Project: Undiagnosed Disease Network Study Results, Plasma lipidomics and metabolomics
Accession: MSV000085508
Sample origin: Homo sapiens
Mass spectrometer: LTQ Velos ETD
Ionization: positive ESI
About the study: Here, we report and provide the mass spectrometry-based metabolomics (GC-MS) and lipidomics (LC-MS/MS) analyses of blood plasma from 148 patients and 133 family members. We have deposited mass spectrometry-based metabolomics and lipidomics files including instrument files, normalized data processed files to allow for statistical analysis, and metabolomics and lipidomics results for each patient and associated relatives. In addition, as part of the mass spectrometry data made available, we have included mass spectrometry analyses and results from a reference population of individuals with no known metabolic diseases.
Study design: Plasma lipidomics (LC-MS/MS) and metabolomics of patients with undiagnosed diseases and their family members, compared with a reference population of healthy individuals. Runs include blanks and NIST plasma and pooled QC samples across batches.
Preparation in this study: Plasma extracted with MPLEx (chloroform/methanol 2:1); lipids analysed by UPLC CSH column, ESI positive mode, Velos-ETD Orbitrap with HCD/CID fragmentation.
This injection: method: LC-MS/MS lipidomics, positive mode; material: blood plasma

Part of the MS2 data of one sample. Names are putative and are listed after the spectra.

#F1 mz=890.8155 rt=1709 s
591.535:100 [C38H71O4+]
603.535:47 [C39H71O4+]
265.253:14 [C18H33O+]
95.085:10 [C7H11+]
617.551:10 [C40H73O4+]
577.519:9 [C37H69O4+]
109.101:8 [C8H13+]
121.101:7 [C9H13+]
135.117:7 [C10H15+]
97.101:6 [C7H13+]
247.242:6 [C18H31+]
123.117:5 [C9H15+]
111.117:4 [C8H15+]
149.132:4
589.523:3
339.289:3
137.132:3
253.253:3
327.289:2
605.548:2
165.164:2
#F2 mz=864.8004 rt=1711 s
565.519:100 [C36H69O4+]
591.535:79 [C38H71O4+]
577.519:72 [C37H69O4+]
563.504:22 [C36H67O4+]
95.085:18 [C7H11+]
605.551:18 [C39H73O4+]
109.101:13 [C8H13+]
265.253:13 [C18H33O+]
97.101:9 [C7H13+]
239.237:9 [C16H31O+]
123.117:8 [C9H15+]
253.253:6 [C17H33O+]
135.117:5 [C10H15+]
121.101:5 [C9H13+]
111.117:5 [C8H15+]
137.133:5 [C10H17+]
247.242:4 [C18H31+]
579.534:4 [C37H71O4+]
551.504:4
149.133:3
151.148:3
225.222:2
#F3 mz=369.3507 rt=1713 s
369.352:100 [C27H45+ (precursor)]
161.133:13 [C12H17+]
147.117:13 [C11H15+]
135.117:10 [C10H15+]
175.148:7 [C13H19+]
109.101:6 [C8H13+]
149.133:6 [C11H17+]
243.211:6 [C18H27+]
259.242:5 [C19H31+]
215.180:5 [C16H23+]
95.085:5 [C7H11+]
257.227:5 [C19H29+]
189.164:5 [C14H21+]
287.274:4 [C21H35+]
203.180:4 [C15H23+]
233.227:4 [C17H29+]
163.148:3 [C12H19+]
123.117:3 [C9H15+]
273.258:3 [C20H33+]
229.195:3 [C17H25+]
121.101:3 [C9H13+]
219.211:3 [C16H27+]
#F4 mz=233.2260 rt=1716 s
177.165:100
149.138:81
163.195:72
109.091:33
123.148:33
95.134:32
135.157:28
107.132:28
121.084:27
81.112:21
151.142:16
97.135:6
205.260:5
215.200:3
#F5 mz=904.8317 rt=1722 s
605.551:100 [C39H73O4+]
603.535:37 [C39H71O4+]
577.519:34 [C37H69O4+]
631.566:32 [C41H75O4+]
265.253:19 [C18H33O+]
95.085:17 [C7H11+]
109.101:12 [C8H13+]
97.101:10 [C7H13+]
135.117:8 [C10H15+]
121.101:7 [C9H13+]
123.117:6 [C9H15+]
247.242:6 [C18H31+]
111.117:5 [C8H15+]
149.132:5 [C11H17+]
293.284:5 [C20H37O+]
239.237:4
339.290:3
137.133:3
267.268:3
151.148:2
107.085:2
163.149:2
#F6 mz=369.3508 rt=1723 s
369.352:100 [C27H45+ (precursor)]
161.133:14 [C12H17+]
147.117:13 [C11H15+]
135.117:10 [C10H15+]
149.133:7 [C11H17+]
175.148:7 [C13H19+]
243.211:6 [C18H27+]
109.101:6 [C8H13+]
215.180:5 [C16H23+]
257.226:5 [C19H29+]
259.242:5 [C19H31+]
287.274:5 [C21H35+]
95.085:4 [C7H11+]
189.164:4 [C14H21+]
203.180:4 [C15H23+]
233.227:4 [C17H29+]
123.117:3 [C9H15+]
163.148:3 [C12H19+]
273.258:3 [C20H33+]
229.195:3 [C17H25+]
217.195:3 [C16H25+]
247.242:3 [C18H31+]
#F7 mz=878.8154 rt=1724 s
605.551:100 [C39H73O4+]
577.519:87 [C37H69O4+]
579.535:84 [C37H71O4+]
95.085:15 [C7H11+]
265.253:14 [C18H33O+]
109.101:13 [C8H13+]
239.237:10 [C16H31O+]
551.504:9 [C35H67O4+]
97.101:9 [C7H13+]
123.117:8 [C9H15+]
267.268:6 [C18H35O+]
135.117:6 [C10H15+]
111.117:5 [C8H15+]
137.133:5 [C10H17+]
247.242:4 [C18H31+]
121.101:4
313.273:3
283.263:3
151.148:3
341.306:3
149.132:2
165.164:2
#F8 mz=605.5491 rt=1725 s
605.551:100 [C39H73O4+ (precursor)]
95.085:36 [C7H11+]
109.101:27 [C8H13+]
97.101:20 [C7H13+]
265.253:18 [C18H33O+]
135.117:17 [C10H15+]
121.101:14 [C9H13+]
123.117:14 [C9H15+]
111.117:11 [C8H15+]
247.242:9 [C18H31+]
149.133:8 [C11H17+]
267.269:7 [C18H35O+]
137.133:7 [C10H17+]
151.148:5 [C11H19+]
107.085:4 [C8H11+]
163.148:4 [C12H19+]
93.070:4 [C7H9+]
165.164:4 [C12H21+]
266.256:3
125.132:3 [C9H17+]
96.089:2
153.128:2 [C10H17O+]
#F9 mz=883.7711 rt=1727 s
883.773:100 [C55H104NaO6+ (precursor)]
599.502:12 [C37H68NaO4+]
627.533:12 [C39H72NaO4+]
579.535:11 [C37H71O4+]
577.520:11 [C37H69O4+]
605.551:11 [C39H73O4+]
601.518:10
628.537:4
600.506:4
606.555:4
578.523:3
580.540:3
602.521:3
95.085:2 [C7H11+]
265.253:2 [C18H33O+]
109.101:1 [C8H13+]
239.237:1 [C16H31O+]
97.101:1 [C7H13+]
123.117:1 [C9H15+]
267.268:1 [C18H35O+]
111.117:1 [C8H15+]
551.505:1 [C35H67O4+]
#F10 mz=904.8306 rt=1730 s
605.550:100 [C39H73O4+]
603.534:54 [C39H71O4+]
265.252:16 [C18H33O+]
95.085:11 [C7H11+]
109.101:7 [C8H13+]
121.101:7 [C9H13+]
97.101:6 [C7H13+]
247.242:6 [C18H31+]
135.117:6 [C10H15+]
577.517:5 [C37H69O4+]
631.566:4 [C41H75O4+]
123.117:4
339.289:4
149.133:3
267.268:3
111.117:3
137.132:2
341.304:2
#F11 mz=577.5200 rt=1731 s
577.518:100 [C37H69O4+ (precursor)]
95.085:11 [C7H11+]
265.252:11 [C18H33O+]
109.101:8 [C8H13+]
239.237:8 [C16H31O+]
97.101:5 [C7H13+]
135.117:5 [C10H15+]
123.117:5 [C9H15+]
121.101:4 [C9H13+]
247.242:4 [C18H31+]
149.132:3 [C11H17+]
137.133:3 [C10H17+]
111.117:2 [C8H15+]
151.148:2 [C11H19+]
165.164:2 [C12H21+]
221.226:1 [C16H29+]
163.148:1 [C12H19+]
125.132:1 [C9H17+]
313.274:1 [C19H37O3+]
107.085:1 [C8H11+]
93.069:1 [C7H9+]
153.127:1 [C10H17O+]
#F12 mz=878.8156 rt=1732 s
577.518:100 [C37H69O4+]
579.534:96 [C37H71O4+]
605.550:94 [C39H73O4+]
95.085:17 [C7H11+]
265.252:15 [C18H33O+]
109.101:13 [C8H13+]
239.237:10 [C16H31O+]
97.101:8 [C7H13+]
123.117:7 [C9H15+]
267.268:6 [C18H35O+]
111.117:5 [C8H15+]
121.101:5 [C9H13+]
135.117:5 [C10H15+]
247.242:5 [C18H31+]
137.132:5 [C10H17+]
313.274:3
149.132:3
341.305:3
339.289:3
151.148:3
221.226:2
#F13 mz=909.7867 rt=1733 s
909.788:100 [C57H106NaO6+ (precursor)]
627.532:18
605.551:17 [C39H73O4+]
625.517:13 [C39H70NaO4+]
603.535:11 [C39H71O4+]
628.537:6
606.555:5
626.521:4
604.539:4
265.253:2 [C18H33O+]
95.085:1 [C7H11+]
607.566:1
629.548:1
109.101:1 [C8H13+]
653.550:1 [C41H74NaO4+]
135.117:1 [C10H15+]
631.566:1
97.101:1 [C7H13+]
599.501:1
123.117:1
121.101:1
247.242:1
#F14 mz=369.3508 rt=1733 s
369.352:100 [C27H45+ (precursor)]
147.117:20 [C11H15+]
161.133:20 [C12H17+]
135.117:14 [C10H15+]
175.148:10 [C13H19+]
109.101:10 [C8H13+]
149.133:9 [C11H17+]
243.211:8 [C18H27+]
215.180:8 [C16H23+]
95.085:8 [C7H11+]
259.242:7 [C19H31+]
189.164:7 [C14H21+]
257.226:6 [C19H29+]
203.180:6 [C15H23+]
287.273:6 [C21H35+]
123.117:6 [C9H15+]
273.258:5 [C20H33+]
233.227:5 [C17H29+]
163.148:5 [C12H19+]
121.101:5 [C9H13+]
229.195:4 [C17H25+]
201.164:4 [C15H21+]
#F15 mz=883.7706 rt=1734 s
883.772:100 [C55H104NaO6+ (precursor)]
599.501:11 [C37H68NaO4+]
577.519:11 [C37H69O4+]
579.535:11
627.532:10 [C39H72NaO4+]
605.551:10 [C39H73O4+]
601.517:10
578.523:3
628.537:3
600.505:3
580.539:3
606.554:3
602.520:3
95.085:2 [C7H11+]
265.253:1 [C18H33O+]
109.101:1 [C8H13+]
239.237:1 [C16H31O+]
97.101:1 [C7H13+]
267.268:1 [C18H35O+]
123.117:1 [C9H15+]
#F16 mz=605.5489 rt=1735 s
605.550:100 [C39H73O4+ (precursor)]
95.085:34 [C7H11+]
109.101:25 [C8H13+]
97.101:18 [C7H13+]
265.253:17 [C18H33O+]
135.117:16 [C10H15+]
121.101:15 [C9H13+]
123.117:13 [C9H15+]
111.117:11 [C8H15+]
247.242:9 [C18H31+]
149.132:8 [C11H17+]
267.268:7 [C18H35O+]
137.133:6 [C10H17+]
151.148:5 [C11H19+]
107.085:4 [C8H11+]
93.070:4 [C7H9+]
165.164:4 [C12H21+]
163.148:4 [C12H19+]
125.132:2 [C9H17+]
266.256:2
153.127:2
139.112:2 [C9H15O+]
#F17 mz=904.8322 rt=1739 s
603.535:100 [C39H71O4+]
605.551:95 [C39H73O4+]
607.566:40 [C39H75O4+]
95.085:19 [C7H11+]
631.566:15 [C41H75O4+]
265.253:14 [C18H33O+]
109.101:14 [C8H13+]
575.504:12 [C37H67O4+]
123.117:8 [C9H15+]
121.101:8 [C9H13+]
97.101:8 [C7H13+]
267.268:7 [C18H35O+]
135.117:7 [C10H15+]
341.306:7 [C21H41O3+]
247.242:6 [C18H31+]
263.237:6 [C18H31O+]
111.117:5 [C8H15+]
149.133:5 [C11H17+]
339.290:5 [C21H39O3+]
137.133:5 [C10H17+]
577.518:4
151.148:3
#F18 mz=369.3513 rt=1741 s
369.352:100 [C27H45+ (precursor)]
161.133:12 [C12H17+]
147.117:11 [C11H15+]
135.117:10 [C10H15+]
175.148:6 [C13H19+]
243.211:6 [C18H27+]
149.133:6 [C11H17+]
109.101:5 [C8H13+]
259.242:5 [C19H31+]
215.180:5 [C16H23+]
257.227:5 [C19H29+]
189.164:4 [C14H21+]
95.085:4 [C7H11+]
233.227:4 [C17H29+]
203.180:4 [C15H23+]
287.274:4 [C21H35+]
123.117:4 [C9H15+]
273.258:3 [C20H33+]
163.148:3 [C12H19+]
229.195:3 [C17H25+]
247.242:3 [C18H31+]
121.101:3 [C9H13+]
#F19 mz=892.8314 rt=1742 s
593.550:100 [C38H73O4+]
591.535:89 [C38H71O4+]
605.550:85 [C39H73O4+]
283.263:38 [C18H35O2+]
95.085:22 [C7H11+]
109.101:19 [C8H13+]
297.279:18 [C19H37O2+]
619.566:18 [C40H75O4+]
311.294:16 [C20H39O2+]
265.253:15 [C18H33O+]
97.101:14 [C7H13+]
577.519:10 [C37H69O4+]
123.117:10 [C9H15+]
269.247:9 [C17H33O2+]
111.117:7 [C8H15+]
135.117:6 [C10H15+]
565.519:6 [C36H69O4+]
137.133:6 [C10H17+]
267.268:6 [C18H35O+]
121.101:5 [C9H13+]
247.242:5 [C18H31+]
151.148:5 [C11H19+]
#F20 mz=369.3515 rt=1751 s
369.352:100 [C27H45+ (precursor)]
161.133:13 [C12H17+]
147.117:12 [C11H15+]
135.117:9 [C10H15+]
175.148:6 [C13H19+]
243.211:6 [C18H27+]
149.133:6 [C11H17+]
109.101:6 [C8H13+]
259.242:5 [C19H31+]
215.180:5 [C16H23+]
257.227:5 [C19H29+]
189.164:5 [C14H21+]
95.085:4 [C7H11+]
203.180:4 [C15H23+]
287.274:4 [C21H35+]
233.227:4 [C17H29+]
163.148:4 [C12H19+]
123.117:3 [C9H15+]
229.195:3 [C17H25+]
273.258:3 [C20H33+]
219.211:3 [C16H27+]
201.164:3 [C15H21+]
#F21 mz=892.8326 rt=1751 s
593.550:100 [C38H73O4+]
591.535:83 [C38H71O4+]
605.551:70 [C39H73O4+]
283.263:50 [C18H35O2+]
619.566:31 [C40H75O4+]
577.519:26 [C37H69O4+]
297.279:24 [C19H37O2+]
95.085:22 [C7H11+]
311.294:21 [C20H39O2+]
109.101:21 [C8H13+]
97.101:16 [C7H13+]
269.247:13 [C17H33O2+]
265.253:13 [C18H33O+]
123.117:11 [C9H15+]
111.117:9 [C8H15+]
135.117:8 [C10H15+]
589.554:8 [C39H73O3+]
611.538:8
121.101:8 [C9H13+]
255.232:6 [C16H31O2+]
253.253:6 [C17H33O+]
137.133:5 [C10H17+]
#F22 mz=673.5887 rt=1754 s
305.245:100 [C18H34NaO2+]
673.589:64 [C45H78NaO2+ (precursor)]
369.352:27 [C27H45+]
306.249:15
161.133:9 [C12H17+]
147.117:9 [C11H15+]
370.355:7
135.117:6 [C10H15+]
149.133:5 [C11H17+]
175.148:5 [C13H19+]
109.101:5 [C8H13+]
95.085:4
243.211:4
215.180:3
123.117:3
121.101:3
257.226:2
203.180:2
259.243:2
189.164:2
#F23 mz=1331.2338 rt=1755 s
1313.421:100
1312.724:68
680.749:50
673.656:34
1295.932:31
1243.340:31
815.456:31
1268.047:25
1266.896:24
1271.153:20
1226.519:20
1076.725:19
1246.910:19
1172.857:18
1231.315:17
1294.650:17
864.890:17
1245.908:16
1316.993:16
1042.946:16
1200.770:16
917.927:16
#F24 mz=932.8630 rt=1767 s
633.582:100 [C41H77O4+]
605.550:35 [C39H73O4+]
603.534:29 [C39H71O4+]
631.565:28 [C41H75O4+]
311.296:15 [C20H39O2+]
265.254:14 [C18H33O+]
95.085:13 [C7H11+]
309.279:11 [C20H37O2+]
283.263:11 [C18H35O2+]
109.101:11 [C8H13+]
97.101:10 [C7H13+]
135.117:9 [C10H15+]
121.101:9 [C9H13+]
577.514:7
659.601:6
247.241:6 [C18H31+]
149.131:4
123.116:4
634.601:4
111.117:4
656.806:4
310.284:3
#F25 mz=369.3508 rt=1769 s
369.352:100 [C27H45+ (precursor)]
161.132:13 [C12H17+]
147.117:12 [C11H15+]
135.117:10 [C10H15+]
175.148:7 [C13H19+]
149.132:7 [C11H17+]
243.211:6 [C18H27+]
215.179:6 [C16H23+]
109.101:6 [C8H13+]
259.242:5 [C19H31+]
189.164:5 [C14H21+]
257.226:5 [C19H29+]
95.085:4 [C7H11+]
203.179:4 [C15H23+]
287.273:4 [C21H35+]
233.226:4 [C17H29+]
123.117:4 [C9H15+]
163.148:3 [C12H19+]
273.258:3 [C20H33+]
229.195:3 [C17H25+]
219.211:3 [C16H27+]
121.101:3 [C9H13+]

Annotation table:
F1 (890.8155): [M+NH4]+ of TG 53:2, C56H104O6 (rule-based lipid annotation). Sum composition; the individual chains are not resolved.
F2 (864.8004): [M+NH4]+ of TG 51:1, C54H102O6 (rule-based lipid annotation). Sum composition; the individual chains are not resolved.
F3 (369.3507): Composition C27H45+; not identified further. Likely class: Steroids and steroid derivatives.
F4 (233.2260): Unknown.
F5 (904.8317): Level 3: TG 54:2 | C57H106O6 | [M+NH4]+. Sum composition; the individual chains are not resolved.
F6 (369.3508): Composition C27H45+; not identified further. Likely class: Steroids and steroid derivatives.
F7 (878.8154): triacylglycerol; TG 52:1; C55H104O6; [M+NH4]+. Only the total of carbons and double bonds is known.
F8 (605.5491): Composition C39H73O4+; not identified further. Likely class: Glycerolipids.
F9 (883.7711): Likely formula C55H104O6 ([M+Na]+, ion C55H104NaO6+). Likely class: Glycerolipids.
F10 (904.8306): triacylglycerol; TG 54:2; C57H106O6; [M+NH4]+.
F11 (577.5200): Composition C37H69O4+; not identified further. Likely class: Glycerolipids.
F12 (878.8156): Level 3: TG 52:1 | C55H104O6 | [M+NH4]+. Only the total of carbons and double bonds is known.
F13 (909.7867): Likely formula C57H106O6 ([M+Na]+, ion C57H106NaO6+). Likely class: Glycerolipids.
F14 (369.3508): Composition C27H45+; not identified further. Likely class: Steroids and steroid derivatives.
F15 (883.7706): Likely formula C55H104O6 ([M+Na]+, ion C55H104NaO6+). Likely class: Glycerolipids.
F16 (605.5489): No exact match. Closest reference: DG 34:1 ([M+H-H2O]+ 577.5190), shifted by +28.0313 (+C2H4). Ion formula C39H73O4+. Treat the relationship as a lead only. Possibly an in-source product of F12.
F17 (904.8322): [M+NH4]+ of TG 54:2, C57H106O6 (rule-based lipid annotation).
F18 (369.3513): Composition C27H45+; not identified further. Likely class: Steroids and steroid derivatives.
F19 (892.8314): triacylglycerol; TG 53:1; C56H106O6; [M+NH4]+. Sum composition; the individual chains are not resolved.
F20 (369.3515): Composition C27H45+; not identified further. Likely class: Steroids and steroid derivatives. May be an in-source fragment of F22.
F21 (892.8326): Lipid: TG 53:1 (C56H106O6, [M+NH4]+).
F22 (673.5887): Likely formula C45H78O2 ([M+Na]+, ion C45H78NaO2+). Likely class: Steroids and steroid derivatives.
F23 (1331.2338): No confident match or formula.
F24 (932.8630): triacylglycerol; TG 56:2; C59H110O6; [M+NH4]+.
F25 (369.3508): Composition C27H45+; not identified further. Likely class: Steroids and steroid derivatives.
